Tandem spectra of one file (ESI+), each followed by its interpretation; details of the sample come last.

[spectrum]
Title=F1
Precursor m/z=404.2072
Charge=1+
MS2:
81.035 (3)
83.049 (5) [C5H7O+]
91.039 (4)
93.069 (15) [C7H9+]
99.043 (4)
105.070 (100) [C8H9+]
106.072 (7)
111.039 (7)
119.048 (5)
121.064 (51) [C8H9O+]
122.070 (4)
129.054 (7) [C6H9O3+]
147.065 (8) [C6H11O4+]
163.078 (4)
226.070 (9) [C10H12NO5+]
267.122 (13) [C14H19O5+]
286.094 (5)
387.178 (5) [C22H27O6+ loss of NH3]
Assignment: C22H30NO6+; most likely C22H26O6 as [M+NH4]+. No structure assigned. (p = 0.93). Elutes at 4.1 min.
Chance of each structure for C22H26O6 [M+NH4]+: Cc1ccc(C2OC3COC(c4ccc(C)cc4)OC3C(C(O)CO)O2)cc1 (47%); Cc1ccc(C2OCC(C(O)C(O)C3COC(c4ccc(C)cc4)O3)O2)cc1 (9%); Cc1ccccc1C1OC2COC(c3ccccc3C)OC2C(C(O)CO)O1 (4%); Cc1ccc(C2OCC(C3OC(c4ccc(C)cc4)OC3C(O)CO)O2)cc1 (3%); something else (37%)

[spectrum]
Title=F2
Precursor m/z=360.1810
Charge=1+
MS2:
79.054 (7) [C6H7+]
97.055 (6)
105.033 (43) [C7H5O+]
105.057 (7)
108.028 (6)
130.087 (6) [C6H12NO2+]
149.012 (7)
150.061 (8)
154.031 (4)
163.041 (9)
163.076 (100) [C10H11O2+]
164.079 (16)
170.997 (10)
215.028 (7)
233.074 (6)
240.029 (3)
265.020 (5)
274.935 (6)
299.073 (5)
300.136 (8)
303.932 (4)
305.923 (8)
306.065 (4)
313.193 (9)
316.090 (7)
329.931 (6)
Assignment: The ion is C20H26NO5+. (p = 0.98). Elutes at 2.6 min.

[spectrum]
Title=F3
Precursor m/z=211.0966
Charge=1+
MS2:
77.038 (24) [C6H5+]
86.095 (7)
91.054 (9) [C7H7+]
98.976 (8)
99.988 (11)
105.033 (93) [C7H5O+]
105.069 (11) [C8H9+]
107.950 (9)
116.000 (6)
119.085 (9) [C9H11+ loss of C2H4O4]
128.997 (15)
139.005 (13)
143.008 (11)
149.059 (100) [C9H9O2+ loss of C2H6O2]
150.061 (13)
150.100 (9)
151.064 (11)
152.983 (15)
156.020 (8)
167.015 (12)
188.078 (11)
211.100 (13)
Assignment: C11H15O4+; most likely C11H14O4 as [M+H]+. No structure assigned. (p = 0.97). Elutes at 3.9 min.
Chance of each structure for C11H14O4 [M+H]+: 2-(2-Hydroxyethoxy)ethyl benzoate, O=C(OCCOCCO)c1ccccc1 (46%); 2-(methoxymethoxy)ethyl benzoate, COCOCCOC(=O)c1ccccc1 (32%); something else (22%)

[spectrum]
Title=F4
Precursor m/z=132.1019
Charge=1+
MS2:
86.096 (100) [C5H12N+ loss of CH2O2]
88.003 (9)
90.949 (10)
92.900 (12)
103.996 (13)
116.989 (14)
132.103 (59) [precursor]
Assignment: C6H14NO2+; most likely C6H13NO2 as [M+H]+. No structure assigned. (p = 0.98). Elutes at 5.7 min.
Chance of each structure for C6H13NO2 [M+H]+: Isoleucine, CCC(C)C(N)C(=O)O (13%); Leucine, CC(C)CC(N)C(=O)O (5%); something else (82%)

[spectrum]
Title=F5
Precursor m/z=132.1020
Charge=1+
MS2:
84.043 (8)
84.931 (5)
86.066 (5)
86.096 (100) [C5H12N+ loss of CH2O2]
88.010 (6)
90.949 (12)
93.018 (7)
113.962 (16)
116.933 (7)
130.020 (8)
Assignment: C6H14NO2+; most likely C6H13NO2 as [M+H]+. No structure assigned. (p = 0.99). Elutes at 3.0 min.
Chance of each structure for C6H13NO2 [M+H]+: Isoleucine, CCC(C)C(N)C(=O)O (13%); Leucine, CC(C)CC(N)C(=O)O (5%); something else (82%)

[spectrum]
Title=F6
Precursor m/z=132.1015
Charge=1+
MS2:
86.096 (100) [C5H12N+ loss of CH2O2]
87.094 (11)
90.901 (17)
92.898 (6)
100.017 (8)
114.955 (9)
115.965 (9)
132.101 (25) [precursor]
Assignment: C6H14NO2+; most likely C6H13NO2 as [M+H]+. No structure assigned. (p = 0.94). Elutes at 5.2 min.
Chance of each structure for C6H13NO2 [M+H]+: Leucine, CC(C)CC(N)C(=O)O (50%); Isoleucine, CCC(C)C(N)C(=O)O (7%); something else (43%)

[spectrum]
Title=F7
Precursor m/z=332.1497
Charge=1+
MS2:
77.007 (10)
97.064 (5) [C6H9O+]
105.033 (14) [C7H5O+]
105.046 (9)
106.978 (8)
117.070 (7) [C9H9+]
121.067 (5)
147.085 (13)
149.024 (7)
149.059 (100) [C9H9O2+]
152.952 (6)
169.144 (7)
204.184 (7)
207.128 (8)
208.062 (7)
220.122 (7)
233.151 (6)
246.857 (6)
249.174 (8)
249.925 (6)
258.933 (10)
285.839 (7)
289.169 (5)
290.127 (5)
295.298 (7)
307.939 (5)
310.192 (5)
313.290 (6)
314.043 (6)
317.175 (8)
330.174 (5)
330.334 (7)
Assignment: The ion is C18H22NO5+. (p = 0.97). Elutes at 5.6 min.

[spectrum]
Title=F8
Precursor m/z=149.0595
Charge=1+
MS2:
77.038 (11) [C6H5+ loss of C3H4O2]
80.993 (5)
90.904 (4)
105.033 (74) [C7H5O+ loss of C2H4O]
106.038 (5)
126.040 (5)
132.045 (3)
149.059 (100) [precursor]
Assignment: The ion is C9H9O2+. (p = 1.00). Elutes at 5.4 min.
Chance of each structure: Cinnamic acid, O=C(O)C=Cc1ccccc1 as [M+H]+ (12%); Vinyl benzoate, C=COC(=O)c1ccccc1 as [M+H]+ (8%); 2-Hydroxyethyl benzoate, O=C(OCCO)c1ccccc1 as [M+H-H2O]+ (5%); 2-phenyl-1,3-dioxolan-2-ol, OC1(c2ccccc2)OCCO1 as [M+H-H2O]+ (3%); something else (72%)

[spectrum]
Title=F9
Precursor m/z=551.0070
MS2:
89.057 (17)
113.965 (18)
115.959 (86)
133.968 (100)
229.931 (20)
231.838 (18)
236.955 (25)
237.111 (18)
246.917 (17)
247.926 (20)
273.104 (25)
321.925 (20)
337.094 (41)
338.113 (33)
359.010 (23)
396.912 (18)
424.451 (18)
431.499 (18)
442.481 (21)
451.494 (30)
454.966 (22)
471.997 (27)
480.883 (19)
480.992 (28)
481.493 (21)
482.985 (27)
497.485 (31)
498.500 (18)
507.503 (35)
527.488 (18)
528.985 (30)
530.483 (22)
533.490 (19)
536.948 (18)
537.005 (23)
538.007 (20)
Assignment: Unknown. Elutes at 5.4 min.

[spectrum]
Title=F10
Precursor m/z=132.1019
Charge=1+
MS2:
86.095 (100) [C5H12N+ loss of CH2O2]
90.947 (4)
102.022 (4)
113.965 (5)
120.022 (7)
132.103 (42) [precursor]
Assignment: C6H14NO2+; most likely C6H13NO2 as [M+H]+. No structure assigned. (p = 0.98). Elutes at 2.7 min.
Chance of each structure for C6H13NO2 [M+H]+: Leucine, CC(C)CC(N)C(=O)O (34%); Isoleucine, CCC(C)C(N)C(=O)O (6%); something else (60%)

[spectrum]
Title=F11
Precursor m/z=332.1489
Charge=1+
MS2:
77.039 (4)
105.033 (22) [C7H5O+ benzoyl]
149.061 (100) [C9H9O2+]
150.066 (10)
Assignment: Diethylene glycol dibenzoate, O=C(OCCOCCOC(=O)c1ccccc1)c1ccccc1; C18H18O5, [M+NH4]+. No standard was run. (p = 0.96). Elutes at 2.2 min.
Chance of each structure for C18H18O5 [M+NH4]+: Diethylene glycol dibenzoate, O=C(OCCOCCOC(=O)c1ccccc1)c1ccccc1 (96%); something else (4%)

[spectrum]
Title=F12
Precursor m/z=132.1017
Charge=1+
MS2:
86.096 (100) [C5H12N+ loss of CH2O2]
87.096 (9)
90.900 (11)
109.033 (10)
115.963 (16)
132.103 (46) [precursor]
Assignment: C6H14NO2+; most likely C6H13NO2 as [M+H]+. No structure assigned. (p = 0.90). Elutes at 4.1 min.
Chance of each structure for C6H13NO2 [M+H]+: Leucine, CC(C)CC(N)C(=O)O (26%); Isoleucine, CCC(C)C(N)C(=O)O (4%); something else (70%)

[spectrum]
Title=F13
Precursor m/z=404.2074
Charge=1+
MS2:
81.034 (6) [C5H5O+]
93.070 (10) [C7H9+]
105.070 (100) [C8H9+]
106.075 (8)
121.065 (46) [C8H9O+]
129.055 (19) [C6H9O3+]
147.066 (13) [C6H11O4+]
267.123 (11) [C14H19O5+]
387.182 (9) [C22H27O6+ loss of NH3]
Assignment: C22H30NO6+; most likely C22H26O6 as [M+NH4]+. No structure assigned. (p = 0.92). Elutes at 4.1 min.
Chance of each structure for C22H26O6 [M+NH4]+: Cc1ccc(C2OC3COC(c4ccc(C)cc4)OC3C(C(O)CO)O2)cc1 (47%); Cc1ccc(C2OCC(C(O)C(O)C3COC(c4ccc(C)cc4)O3)O2)cc1 (9%); Cc1ccccc1C1OC2COC(c3ccccc3C)OC2C(C(O)CO)O1 (4%); Cc1ccc(C2OCC(C3OC(c4ccc(C)cc4)OC3C(O)CO)O2)cc1 (3%); something else (37%)

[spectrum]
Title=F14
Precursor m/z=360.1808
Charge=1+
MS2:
105.033 (71) [C7H5O+]
115.053 (12)
143.979 (7)
149.010 (5)
163.076 (100) [C10H11O2+]
165.041 (4)
168.992 (7)
202.005 (5)
217.052 (7)
235.083 (5)
260.826 (5)
261.116 (9)
266.055 (5)
269.078 (4)
280.980 (5)
Assignment: The ion is C20H26NO5+. (p = 0.96). Elutes at 2.5 min.

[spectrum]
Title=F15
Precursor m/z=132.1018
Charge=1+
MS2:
86.060 (6) [C4H8NO+ loss of C2H6O]
86.096 (100) [C5H12N+ loss of CH2O2]
90.904 (9)
113.950 (3)
113.965 (11)
123.962 (4)
132.101 (25) [precursor]
Assignment: C6H14NO2+; most likely C6H13NO2 as [M+H]+. No structure assigned. (p = 0.99). Elutes at 3.5 min.
Chance of each structure for C6H13NO2 [M+H]+: Leucine, CC(C)CC(N)C(=O)O (48%); Isoleucine, CCC(C)C(N)C(=O)O (6%); something else (46%)

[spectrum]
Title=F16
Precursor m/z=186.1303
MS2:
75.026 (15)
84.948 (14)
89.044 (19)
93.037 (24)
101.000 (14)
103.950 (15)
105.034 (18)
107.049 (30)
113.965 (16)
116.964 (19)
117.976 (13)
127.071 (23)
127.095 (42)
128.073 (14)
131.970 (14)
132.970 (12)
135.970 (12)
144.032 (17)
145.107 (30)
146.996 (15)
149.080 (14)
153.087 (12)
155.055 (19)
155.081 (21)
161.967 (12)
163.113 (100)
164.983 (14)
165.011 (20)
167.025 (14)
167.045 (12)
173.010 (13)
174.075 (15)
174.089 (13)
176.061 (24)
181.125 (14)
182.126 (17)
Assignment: Unassigned. Elutes at 3.1 min.

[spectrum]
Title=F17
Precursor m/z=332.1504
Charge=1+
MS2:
77.038 (4)
95.050 (4)
105.033 (25) [C7H5O+ benzoyl]
149.059 (100) [C9H9O2+]
150.062 (14)
296.930 (3)
Assignment: Diethylene glycol dibenzoate, O=C(OCCOCCOC(=O)c1ccccc1)c1ccccc1; C18H18O5, [M+NH4]+. No standard was run. Likely class: Benzene and substituted derivatives. (p = 0.95). Elutes at 3.9 min.
Chance of each structure for C18H18O5 [M+NH4]+: Diethylene glycol dibenzoate, O=C(OCCOCCOC(=O)c1ccccc1)c1ccccc1 (95%); something else (5%)

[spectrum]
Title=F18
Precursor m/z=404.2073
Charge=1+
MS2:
83.048 (7) [C5H7O+]
91.051 (5)
93.069 (9) [C7H9+]
94.074 (4)
105.034 (4)
105.069 (100) [C8H9+]
106.074 (9)
111.043 (5) [C6H7O2+]
121.065 (48) [C8H9O+]
129.053 (11)
147.065 (7) [C6H11O4+]
163.074 (3)
267.124 (8) [C14H19O5+]
387.182 (4)
Assignment: C22H30NO6+; most likely C22H26O6 as [M+NH4]+. No structure assigned. (p = 0.93). Elutes at 4.1 min.
Chance of each structure for C22H26O6 [M+NH4]+: Cc1ccc(C2OC3COC(c4ccc(C)cc4)OC3C(C(O)CO)O2)cc1 (47%); Cc1ccc(C2OCC(C(O)C(O)C3COC(c4ccc(C)cc4)O3)O2)cc1 (9%); Cc1ccccc1C1OC2COC(c3ccccc3C)OC2C(C(O)CO)O1 (4%); Cc1ccc(C2OCC(C3OC(c4ccc(C)cc4)OC3C(O)CO)O2)cc1 (3%); something else (37%)

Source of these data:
Acquired on: maXis
Run type: blank
Dataset: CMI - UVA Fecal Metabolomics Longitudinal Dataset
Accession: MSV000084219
